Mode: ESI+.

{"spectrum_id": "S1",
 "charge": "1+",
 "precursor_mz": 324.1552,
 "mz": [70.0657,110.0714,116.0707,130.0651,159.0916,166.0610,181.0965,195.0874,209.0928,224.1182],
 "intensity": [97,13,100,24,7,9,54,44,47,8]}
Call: Ion C15H22N3O5+, likely [M+H]+ of C15H21N3O5; structure open. It comes off at 3.9 min.
Chance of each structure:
  O=C1CCC(C(=O)N2CCCC2C(=O)N2CCCC2C(=O)O)N1 as [M+H]+ (in silico) 0.23
  Glu-Pro-Pro, NC(CCC(=O)O)C(=O)N1CCCC1C(=O)N1CCCC1C(=O)O as [M+H-H2O]+ 0.05
  something else 0.72
Peaks:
  70.0657: C4H8N+
  110.0714: C5H8N3+
  116.0707: C5H10NO2+
  130.0651: C9H8N+
  159.0916: C10H11N2+
  166.0610: C7H8N3O2+
  181.0965: C9H13N2O2+
  209.0928: C10H13N2O3+
  224.1182: C14H14N3+

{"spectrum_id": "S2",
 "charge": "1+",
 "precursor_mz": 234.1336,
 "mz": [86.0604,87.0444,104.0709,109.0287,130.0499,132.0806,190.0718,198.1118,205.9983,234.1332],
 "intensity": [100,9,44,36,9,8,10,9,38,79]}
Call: Best structure, with high confidence: Hopantenic acid, CC(C)(CO)C(O)C(=O)NCCCC(=O)O (C10H19NO5, [M+H]+). Class: Carboxylic acids and derivatives. It comes off at 3.9 min.
Chance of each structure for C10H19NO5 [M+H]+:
  Hopantenic acid, CC(C)(CO)C(O)C(=O)NCCCC(=O)O 0.93
  something else 0.07
Peaks:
  86.0604: C4H8NO+
  87.0444: C4H7O2+
  104.0709: C4H10NO2+
  109.0287: C6H5O2+
  130.0499: C5H8NO3+
  132.0806: C9H10N+
  190.0718: C7H12NO5+ (loss of C3H8)
  198.1118: C10H16NO3+ (loss of 2 H2O)
  234.1332: precursor

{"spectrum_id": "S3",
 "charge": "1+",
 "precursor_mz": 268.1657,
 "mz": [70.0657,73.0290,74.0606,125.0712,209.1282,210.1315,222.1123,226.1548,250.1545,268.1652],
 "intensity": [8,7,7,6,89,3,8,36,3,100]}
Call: Ion C13H22N3O3+, likely [M+H]+ of C13H21N3O3; structure open. Class: Carboxylic acids and derivatives. It comes off at 3.9 min.
Chance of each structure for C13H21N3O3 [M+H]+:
  CC(=O)NCCCCC1NC(=O)C2CCCN2C1=O (in silico) 0.21
  something else 0.79
Peaks:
  70.0657: C4H8N+
  73.0290: C3H5O2+
  74.0606: C3H8NO+
  125.0712: C6H9N2O+
  209.1282: C11H17N2O2+ (loss of C2H5NO)
  222.1123: C12H16NO3+ (loss of CH6N2)
  226.1548: C11H20N3O2+ (loss of C2H2O)
  268.1652: precursor

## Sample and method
The study covers: Maribacter ulvicola strain DSM 15366, Algoriphagus sp. PR1, Zobellia uliginosa, Labrenzia sp. 011
Extract: SPE with methanol steps (20, 50, 100%)
Medium: marine broth
Data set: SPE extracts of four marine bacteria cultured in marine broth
Keywords: Marine bacteria
